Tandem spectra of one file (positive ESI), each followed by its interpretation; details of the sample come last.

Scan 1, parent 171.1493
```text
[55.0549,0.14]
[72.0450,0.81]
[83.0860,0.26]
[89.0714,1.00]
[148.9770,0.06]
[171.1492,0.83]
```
Ion C9H19N2O+, likely [M+H]+ of C9H18N2O; structure open. Retention 204 s.
Ranked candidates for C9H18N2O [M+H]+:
- 3-Cyclohexyl-1,1-dimethylurea, CN(C)C(=O)NC1CCCCC1: 24%
- not listed: 76%
Assigned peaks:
- 171.1492: C9H19N2O+ precursor
- 89.0714: C3H9N2O+ (C6H10 lost)
- 83.0860: C6H11+ (C3H8N2O lost)
- 72.0450: C3H6NO+ (C6H13N lost)
- 55.0549: C4H7+ (C5H12N2O lost)

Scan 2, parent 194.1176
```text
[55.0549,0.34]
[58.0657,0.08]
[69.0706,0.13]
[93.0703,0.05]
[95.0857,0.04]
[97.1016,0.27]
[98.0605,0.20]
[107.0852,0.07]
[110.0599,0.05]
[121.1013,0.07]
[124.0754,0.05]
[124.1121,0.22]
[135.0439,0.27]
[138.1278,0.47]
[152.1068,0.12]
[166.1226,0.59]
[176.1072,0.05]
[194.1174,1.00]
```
Ion formula C11H16NO2+; adduct and structure open. Retention 246 s.
Assigned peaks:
- 194.1174: C11H16NO2+ precursor
- 176.1072: C11H14NO+ (H2O lost)
- 166.1226: C10H16NO+ (CO lost)
- 152.1068: C9H14NO+ (C2H2O lost)
- 138.1278: C9H16N+ (C2O2 lost)
- 135.0439: C8H7O2+ (C3H9N lost)
- 124.1121: C8H14N+ (C3H2O2 lost)
- 124.0754: C7H10NO+ (C4H6O lost)
- 121.1013: C9H13+ (C2H3NO2 lost)
- 110.0599: C6H8NO+ (C5H8O lost)
- 107.0852: C8H11+ (C3H5NO2 lost)
- 98.0605: C5H8NO+ (C6H8O lost)
- 97.1016: C7H13+ (C4H3NO2 lost)
- 95.0857: C7H11+ (C4H5NO2 lost)
- 93.0703: C7H9+ (C4H7NO2 lost)
- 69.0706: C5H9+ (C6H7NO2 lost)
- 58.0657: C3H8N+ (C8H8O2 lost)
- 55.0549: C4H7+ (C7H9NO2 lost)

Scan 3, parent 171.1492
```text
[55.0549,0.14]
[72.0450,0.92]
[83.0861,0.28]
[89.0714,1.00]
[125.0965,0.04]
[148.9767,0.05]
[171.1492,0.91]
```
Ion C9H19N2O+, likely [M+H]+ of C9H18N2O; structure open. Retention 198 s.
Ranked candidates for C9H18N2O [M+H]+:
- 3-Cyclohexyl-1,1-dimethylurea, CN(C)C(=O)NC1CCCCC1: 24%
- not listed: 76%
Assigned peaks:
- 171.1492: C9H19N2O+ precursor
- 125.0965: C8H13O+ (CH6N2 lost)
- 89.0714: C3H9N2O+ (C6H10 lost)
- 83.0861: C6H11+ (C3H8N2O lost)
- 72.0450: C3H6NO+ (C6H13N lost)
- 55.0549: C4H7+ (C5H12N2O lost)

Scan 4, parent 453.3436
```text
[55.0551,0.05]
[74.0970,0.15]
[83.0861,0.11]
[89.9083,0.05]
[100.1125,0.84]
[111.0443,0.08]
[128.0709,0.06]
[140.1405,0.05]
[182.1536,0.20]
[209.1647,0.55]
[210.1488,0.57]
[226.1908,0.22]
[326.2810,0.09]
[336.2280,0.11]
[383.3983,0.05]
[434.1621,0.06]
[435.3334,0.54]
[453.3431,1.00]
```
Ion formula C24H45N4O4+; adduct and structure open. Retention 245 s.
Assigned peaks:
- 453.3431: C24H45N4O4+ precursor
- 435.3334: C24H43N4O3+ (H2O lost)
- 336.2280: C18H30N3O3+ (C6H15NO lost)
- 326.2810: C18H36N3O2+ (C6H9NO2 lost)
- 226.1908: C12H24N3O+
- 210.1488: C12H20NO2+
- 209.1647: C12H21N2O+
- 182.1536: C11H20NO+
- 128.0709: C6H10NO2+
- 111.0443: C6H7O2+
- 100.1125: C6H14N+
- 83.0861: C6H11+
- 74.0970: C4H12N+
- 55.0551: C4H7+

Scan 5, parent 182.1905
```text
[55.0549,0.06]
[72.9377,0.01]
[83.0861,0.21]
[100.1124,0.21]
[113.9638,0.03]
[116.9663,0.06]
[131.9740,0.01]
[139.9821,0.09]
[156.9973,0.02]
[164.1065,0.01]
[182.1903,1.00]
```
Ion formula C12H24N+; adduct and structure open. Retention 195 s.
Assigned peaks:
- 182.1903: C12H24N+ precursor
- 100.1124: C6H14N+ (C6H10 lost)
- 83.0861: C6H11+ (C6H13N lost)
- 55.0549: C4H7+ (C8H17N lost)

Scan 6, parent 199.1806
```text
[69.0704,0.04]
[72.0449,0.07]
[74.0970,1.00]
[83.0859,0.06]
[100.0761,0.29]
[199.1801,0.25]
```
Ion C11H23N2O+, likely [M+H]+ of C11H22N2O; structure open. Retention 230 s.
Ranked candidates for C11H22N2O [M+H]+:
- 3-cyclohexyl-1,1-diethylurea, CCN(CC)C(=O)NC1CCCCC1: 20%
- not listed: 80%
Assigned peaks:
- 199.1801: C11H23N2O+ precursor
- 100.0761: C5H10NO+ (C6H13N lost)
- 83.0859: C6H11+ (C5H12N2O lost)
- 74.0970: C4H12N+ (C7H11NO lost)
- 72.0449: C3H6NO+ (C8H17N lost)
- 69.0704: C5H9+ (C6H14N2O lost)

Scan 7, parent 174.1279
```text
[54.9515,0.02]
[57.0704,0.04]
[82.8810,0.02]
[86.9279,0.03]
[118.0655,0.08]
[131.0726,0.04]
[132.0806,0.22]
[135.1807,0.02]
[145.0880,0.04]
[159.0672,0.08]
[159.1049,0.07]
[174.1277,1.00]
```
Ion C12H16N+, likely [M+H]+ of C12H15N; structure open. Retention 202 s.
Ranked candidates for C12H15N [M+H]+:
- 2,2,4-Trimethyl-1,2-dihydroquinoline, CC1=CC(C)(C)Nc2ccccc21: 33%
- not listed: 67%
Assigned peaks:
- 174.1277: C12H16N+ precursor
- 159.1049: C11H13N+•
- 145.0880: C10H11N+•
- 132.0806: C9H10N+ (C3H6 lost)
- 131.0726: C9H9N+•
- 118.0655: C8H8N+ (C4H8 lost)
- 57.0704: C4H9+ (C8H7N lost)

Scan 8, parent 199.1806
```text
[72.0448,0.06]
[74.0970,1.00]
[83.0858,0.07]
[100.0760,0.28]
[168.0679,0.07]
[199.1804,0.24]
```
Ion C11H23N2O+, likely [M+H]+ of C11H22N2O; structure open. Retention 200 s.
Ranked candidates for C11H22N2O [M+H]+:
- 3-cyclohexyl-1,1-diethylurea, CCN(CC)C(=O)NC1CCCCC1: 20%
- not listed: 80%
Assigned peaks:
- 199.1804: C11H23N2O+ precursor
- 100.0760: C5H10NO+ (C6H13N lost)
- 83.0858: C6H11+ (C5H12N2O lost)
- 74.0970: C4H12N+ (C7H11NO lost)
- 72.0448: C3H6NO+ (C8H17N lost)

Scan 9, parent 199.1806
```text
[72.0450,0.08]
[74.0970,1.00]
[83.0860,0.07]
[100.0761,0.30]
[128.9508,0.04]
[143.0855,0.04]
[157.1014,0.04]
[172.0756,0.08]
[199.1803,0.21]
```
Ion C11H23N2O+, likely [M+H]+ of C11H22N2O; structure open. Retention 236 s.
Ranked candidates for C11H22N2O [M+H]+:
- 3-cyclohexyl-1,1-diethylurea, CCN(CC)C(=O)NC1CCCCC1: 20%
- not listed: 80%
Assigned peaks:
- 199.1803: C11H23N2O+ precursor
- 100.0761: C5H10NO+ (C6H13N lost)
- 83.0860: C6H11+ (C5H12N2O lost)
- 74.0970: C4H12N+ (C7H11NO lost)
- 72.0450: C3H6NO+ (C8H17N lost)

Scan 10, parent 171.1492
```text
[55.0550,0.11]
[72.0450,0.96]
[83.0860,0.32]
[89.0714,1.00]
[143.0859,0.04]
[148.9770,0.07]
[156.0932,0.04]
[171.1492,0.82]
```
Ion C9H19N2O+, likely [M+H]+ of C9H18N2O; structure open. Retention 232 s.
Ranked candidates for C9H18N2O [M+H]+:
- 3-Cyclohexyl-1,1-dimethylurea, CN(C)C(=O)NC1CCCCC1: 24%
- not listed: 76%
Assigned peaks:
- 171.1492: C9H19N2O+ precursor
- 89.0714: C3H9N2O+ (C6H10 lost)
- 83.0860: C6H11+ (C3H8N2O lost)
- 72.0450: C3H6NO+ (C6H13N lost)
- 55.0550: C4H7+ (C5H12N2O lost)

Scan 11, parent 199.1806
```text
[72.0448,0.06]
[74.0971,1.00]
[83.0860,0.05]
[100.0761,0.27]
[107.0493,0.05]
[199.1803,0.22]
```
Ion C11H23N2O+, likely [M+H]+ of C11H22N2O; structure open. Likely class: Organic carbonic acids and derivatives. Retention 185 s.
Ranked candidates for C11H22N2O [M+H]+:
- 3-cyclohexyl-1,1-diethylurea, CCN(CC)C(=O)NC1CCCCC1: 20%
- not listed: 80%
Assigned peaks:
- 199.1803: C11H23N2O+ precursor
- 107.0493: C7H7O+ (C4H16N2 lost)
- 100.0761: C5H10NO+ (C6H13N lost)
- 83.0860: C6H11+ (C5H12N2O lost)
- 74.0971: C4H12N+ (C7H11NO lost)
- 72.0448: C3H6NO+ (C8H17N lost)

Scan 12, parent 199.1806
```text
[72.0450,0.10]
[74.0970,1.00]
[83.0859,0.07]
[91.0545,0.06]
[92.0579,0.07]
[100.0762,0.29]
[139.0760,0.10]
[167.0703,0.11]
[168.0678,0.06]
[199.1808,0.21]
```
Ion C11H23N2O+, likely [M+H]+ of C11H22N2O; structure open. Likely class: Organic carbonic acids and derivatives. Retention 194 s.
Ranked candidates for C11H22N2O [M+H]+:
- 3-cyclohexyl-1,1-diethylurea, CCN(CC)C(=O)NC1CCCCC1: 20%
- not listed: 80%
Assigned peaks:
- 199.1808: C11H23N2O+ precursor
- 100.0762: C5H10NO+ (C6H13N lost)
- 91.0545: C7H7+ (C4H16N2O lost)
- 83.0859: C6H11+ (C5H12N2O lost)
- 74.0970: C4H12N+ (C7H11NO lost)
- 72.0450: C3H6NO+ (C8H17N lost)

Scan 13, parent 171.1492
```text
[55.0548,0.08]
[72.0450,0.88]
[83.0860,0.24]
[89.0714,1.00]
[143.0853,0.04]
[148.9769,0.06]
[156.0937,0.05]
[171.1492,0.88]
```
Ion C9H19N2O+, likely [M+H]+ of C9H18N2O; structure open. Retention 243 s.
Ranked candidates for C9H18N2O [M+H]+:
- 3-Cyclohexyl-1,1-dimethylurea, CN(C)C(=O)NC1CCCCC1: 24%
- not listed: 76%
Assigned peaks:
- 171.1492: C9H19N2O+ precursor
- 89.0714: C3H9N2O+ (C6H10 lost)
- 83.0860: C6H11+ (C3H8N2O lost)
- 72.0450: C3H6NO+ (C6H13N lost)
- 55.0548: C4H7+ (C5H12N2O lost)

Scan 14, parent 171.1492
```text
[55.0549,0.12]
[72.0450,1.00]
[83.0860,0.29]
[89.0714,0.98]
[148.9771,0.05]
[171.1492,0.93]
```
Ion C9H19N2O+, likely [M+H]+ of C9H18N2O; structure open. Retention 209 s.
Ranked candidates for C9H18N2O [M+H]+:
- 3-Cyclohexyl-1,1-dimethylurea, CN(C)C(=O)NC1CCCCC1: 24%
- not listed: 76%
Assigned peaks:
- 171.1492: C9H19N2O+ precursor
- 89.0714: C3H9N2O+ (C6H10 lost)
- 83.0860: C6H11+ (C3H8N2O lost)
- 72.0450: C3H6NO+ (C6H13N lost)
- 55.0549: C4H7+ (C5H12N2O lost)

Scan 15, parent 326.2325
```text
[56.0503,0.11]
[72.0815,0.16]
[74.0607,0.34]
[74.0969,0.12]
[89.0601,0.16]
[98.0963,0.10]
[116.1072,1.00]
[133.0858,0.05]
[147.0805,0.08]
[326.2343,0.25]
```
Neutral formula C18H31NO4 ([M+H]+); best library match Bisoprolol, SMILES CC(C)NCC(O)COc1ccc(COCCOC(C)C)cc1. Retention 241 s.
Assigned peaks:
- 326.2343: C18H32NO4+ precursor
- 147.0805: C10H11O+ (C8H21NO3 lost)
- 116.1072: C6H14NO+ from *CC(O)CNC(C)C
- 98.0963: C6H12N+
- 74.0607: C3H8NO+
- 72.0815: C4H10N+ from *CNC(C)C
- 56.0503: C3H6N+

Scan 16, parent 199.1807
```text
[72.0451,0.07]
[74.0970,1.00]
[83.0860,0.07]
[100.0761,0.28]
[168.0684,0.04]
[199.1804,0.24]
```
Ion C11H23N2O+, likely [M+H]+ of C11H22N2O; structure open. Retention 206 s.
Ranked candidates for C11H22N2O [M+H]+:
- 3-cyclohexyl-1,1-diethylurea, CCN(CC)C(=O)NC1CCCCC1: 20%
- not listed: 80%
Assigned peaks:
- 199.1804: C11H23N2O+ precursor
- 100.0761: C5H10NO+ (C6H13N lost)
- 83.0860: C6H11+ (C5H12N2O lost)
- 74.0970: C4H12N+ (C7H11NO lost)
- 72.0451: C3H6NO+ (C8H17N lost)

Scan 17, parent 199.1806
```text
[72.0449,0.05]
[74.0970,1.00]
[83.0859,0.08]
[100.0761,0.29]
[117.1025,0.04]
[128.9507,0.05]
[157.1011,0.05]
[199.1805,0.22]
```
Ion C11H23N2O+, likely [M+H]+ of C11H22N2O; structure open. Retention 242 s.
Ranked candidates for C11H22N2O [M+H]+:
- 3-cyclohexyl-1,1-diethylurea, CCN(CC)C(=O)NC1CCCCC1: 20%
- not listed: 80%
Assigned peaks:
- 199.1805: C11H23N2O+ precursor
- 117.1025: C5H13N2O+ (C6H10 lost)
- 100.0761: C5H10NO+ (C6H13N lost)
- 83.0859: C6H11+ (C5H12N2O lost)
- 74.0970: C4H12N+ (C7H11NO lost)
- 72.0449: C3H6NO+ (C8H17N lost)

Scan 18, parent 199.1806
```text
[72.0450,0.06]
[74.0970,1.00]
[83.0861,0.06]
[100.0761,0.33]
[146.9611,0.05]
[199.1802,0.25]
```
Ion C11H23N2O+, likely [M+H]+ of C11H22N2O; structure open. Likely class: Organic carbonic acids and derivatives. Retention 253 s.
Ranked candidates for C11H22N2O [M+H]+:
- 3-cyclohexyl-1,1-diethylurea, CCN(CC)C(=O)NC1CCCCC1: 20%
- not listed: 80%
Assigned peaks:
- 199.1802: C11H23N2O+ precursor
- 100.0761: C5H10NO+ (C6H13N lost)
- 83.0861: C6H11+ (C5H12N2O lost)
- 74.0970: C4H12N+ (C7H11NO lost)
- 72.0450: C3H6NO+ (C8H17N lost)

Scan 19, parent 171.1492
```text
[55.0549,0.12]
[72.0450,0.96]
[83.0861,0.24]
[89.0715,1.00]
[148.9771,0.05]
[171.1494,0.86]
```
Ion C9H19N2O+, likely [M+H]+ of C9H18N2O; structure open. Retention 187 s.
Ranked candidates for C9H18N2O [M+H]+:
- 3-Cyclohexyl-1,1-dimethylurea, CN(C)C(=O)NC1CCCCC1: 24%
- not listed: 76%
Assigned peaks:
- 171.1494: C9H19N2O+ precursor
- 89.0715: C3H9N2O+ (C6H10 lost)
- 83.0861: C6H11+ (C3H8N2O lost)
- 72.0450: C3H6NO+ (C6H13N lost)
- 55.0549: C4H7+ (C5H12N2O lost)

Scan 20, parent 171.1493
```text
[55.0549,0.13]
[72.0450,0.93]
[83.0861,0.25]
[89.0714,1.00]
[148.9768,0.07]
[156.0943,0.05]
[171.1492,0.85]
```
Ion C9H19N2O+, likely [M+H]+ of C9H18N2O; structure open. Retention 221 s.
Ranked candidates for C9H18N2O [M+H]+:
- 3-Cyclohexyl-1,1-dimethylurea, CN(C)C(=O)NC1CCCCC1: 24%
- not listed: 76%
Assigned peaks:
- 171.1492: C9H19N2O+ precursor
- 89.0714: C3H9N2O+ (C6H10 lost)
- 83.0861: C6H11+ (C3H8N2O lost)
- 72.0450: C3H6NO+ (C6H13N lost)
- 55.0549: C4H7+ (C5H12N2O lost)

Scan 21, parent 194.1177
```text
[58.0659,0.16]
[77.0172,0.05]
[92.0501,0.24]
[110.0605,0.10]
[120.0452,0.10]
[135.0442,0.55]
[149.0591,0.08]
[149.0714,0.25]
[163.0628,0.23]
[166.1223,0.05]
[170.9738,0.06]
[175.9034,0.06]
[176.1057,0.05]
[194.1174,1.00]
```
Ion C11H16NO2+, likely [M+H]+ of C11H15NO2; structure open. Retention 196 s.
Assigned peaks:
- 194.1174: C11H16NO2+ precursor
- 166.1223: C10H16NO+ (CO lost)
- 149.0591: C9H9O2+ (C2H7N lost)
- 135.0442: C8H7O2+ (C3H9N lost)
- 120.0452: C7H6NO+ (C4H10O lost)
- 110.0605: C6H8NO+ (C5H8O lost)
- 92.0501: C6H6N+ (C5H10O2 lost)
- 58.0659: C3H8N+ (C8H8O2 lost)

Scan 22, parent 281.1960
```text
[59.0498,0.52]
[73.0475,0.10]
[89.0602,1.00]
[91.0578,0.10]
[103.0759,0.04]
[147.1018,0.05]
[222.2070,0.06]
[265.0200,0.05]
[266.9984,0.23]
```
Ion C13H29O6+, likely [M+H]+ of C13H28O6; structure open. Retention 203 s.
Ranked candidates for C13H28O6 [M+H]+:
- CC(O)COC(C)COC(C)COCCOCCO (in silico): 6%
- CC(CO)OCC(C)OCC(C)OCCOCCO (in silico): 6%
- OCCCOCCCOCCCOCCOCCO (in silico): 3%
- not listed: 85%
Assigned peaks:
- 147.1018: C7H15O3+ (C6H14O3 lost)
- 103.0759: C5H11O2+ (C8H18O4 lost)
- 89.0602: C4H9O2+ (C9H20O4 lost)
- 59.0498: C3H7O+

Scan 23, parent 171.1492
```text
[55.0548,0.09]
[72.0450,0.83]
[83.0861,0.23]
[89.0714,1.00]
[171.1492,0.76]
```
Ion C9H19N2O+, likely [M+H]+ of C9H18N2O; structure open. Retention 193 s.
Ranked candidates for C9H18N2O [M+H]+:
- 3-Cyclohexyl-1,1-dimethylurea, CN(C)C(=O)NC1CCCCC1: 24%
- not listed: 76%
Assigned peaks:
- 171.1492: C9H19N2O+ precursor
- 89.0714: C3H9N2O+ (C6H10 lost)
- 83.0861: C6H11+ (C3H8N2O lost)
- 72.0450: C3H6NO+ (C6H13N lost)
- 55.0548: C4H7+ (C5H12N2O lost)

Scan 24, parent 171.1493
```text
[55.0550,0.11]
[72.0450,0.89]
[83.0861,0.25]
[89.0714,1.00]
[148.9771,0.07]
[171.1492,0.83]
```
Ion C9H19N2O+, likely [M+H]+ of C9H18N2O; structure open. Retention 215 s.
Ranked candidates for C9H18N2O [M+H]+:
- 3-Cyclohexyl-1,1-dimethylurea, CN(C)C(=O)NC1CCCCC1: 24%
- not listed: 76%
Assigned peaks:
- 171.1492: C9H19N2O+ precursor
- 89.0714: C3H9N2O+ (C6H10 lost)
- 83.0861: C6H11+ (C3H8N2O lost)
- 72.0450: C3H6NO+ (C6H13N lost)
- 55.0550: C4H7+ (C5H12N2O lost)

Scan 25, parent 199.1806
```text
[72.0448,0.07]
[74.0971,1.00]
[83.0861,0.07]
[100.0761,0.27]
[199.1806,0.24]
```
Ion C11H23N2O+, likely [M+H]+ of C11H22N2O; structure open. Retention 223 s.
Ranked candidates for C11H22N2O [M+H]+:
- 3-cyclohexyl-1,1-diethylurea, CCN(CC)C(=O)NC1CCCCC1: 20%
- not listed: 80%
Assigned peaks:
- 199.1806: C11H23N2O+ precursor
- 100.0761: C5H10NO+ (C6H13N lost)
- 83.0861: C6H11+ (C5H12N2O lost)
- 74.0971: C4H12N+ (C7H11NO lost)
- 72.0448: C3H6NO+ (C8H17N lost)

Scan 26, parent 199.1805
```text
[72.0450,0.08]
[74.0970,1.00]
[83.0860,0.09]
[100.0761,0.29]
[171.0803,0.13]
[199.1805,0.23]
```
Ion C11H23N2O+, likely [M+H]+ of C11H22N2O; structure open. Retention 179 s.
Ranked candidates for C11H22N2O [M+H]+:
- 3-cyclohexyl-1,1-diethylurea, CCN(CC)C(=O)NC1CCCCC1: 20%
- not listed: 80%
Assigned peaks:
- 199.1805: C11H23N2O+ precursor
- 100.0761: C5H10NO+ (C6H13N lost)
- 83.0860: C6H11+ (C5H12N2O lost)
- 74.0970: C4H12N+ (C7H11NO lost)
- 72.0450: C3H6NO+ (C8H17N lost)

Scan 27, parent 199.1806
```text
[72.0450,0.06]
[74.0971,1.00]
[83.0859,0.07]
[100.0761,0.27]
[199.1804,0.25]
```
Ion C11H23N2O+, likely [M+H]+ of C11H22N2O; structure open. Retention 217 s.
Ranked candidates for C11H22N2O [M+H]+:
- 3-cyclohexyl-1,1-diethylurea, CCN(CC)C(=O)NC1CCCCC1: 20%
- not listed: 80%
Assigned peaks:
- 199.1804: C11H23N2O+ precursor
- 100.0761: C5H10NO+ (C6H13N lost)
- 83.0859: C6H11+ (C5H12N2O lost)
- 74.0971: C4H12N+ (C7H11NO lost)
- 72.0450: C3H6NO+ (C8H17N lost)

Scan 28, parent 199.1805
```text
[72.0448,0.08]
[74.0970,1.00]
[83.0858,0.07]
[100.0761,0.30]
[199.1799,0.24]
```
Ion C11H23N2O+, likely [M+H]+ of C11H22N2O; structure open. Retention 212 s.
Ranked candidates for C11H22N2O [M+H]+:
- 3-cyclohexyl-1,1-diethylurea, CCN(CC)C(=O)NC1CCCCC1: 20%
- not listed: 80%
Assigned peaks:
- 199.1799: C11H23N2O+ precursor
- 100.0761: C5H10NO+ (C6H13N lost)
- 83.0858: C6H11+ (C5H12N2O lost)
- 74.0970: C4H12N+ (C7H11NO lost)
- 72.0448: C3H6NO+ (C8H17N lost)

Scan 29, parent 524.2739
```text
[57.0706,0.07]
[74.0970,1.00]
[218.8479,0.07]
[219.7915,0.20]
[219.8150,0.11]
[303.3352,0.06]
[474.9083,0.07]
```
Not annotated. Retention 185 s.

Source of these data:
Source given for the study: environmental samples
MS platform: Q Exactive HF
Preparation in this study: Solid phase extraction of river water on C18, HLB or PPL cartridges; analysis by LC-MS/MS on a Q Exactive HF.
Material: river water dissolved organic matter
Extract: C18 solid phase extraction
Data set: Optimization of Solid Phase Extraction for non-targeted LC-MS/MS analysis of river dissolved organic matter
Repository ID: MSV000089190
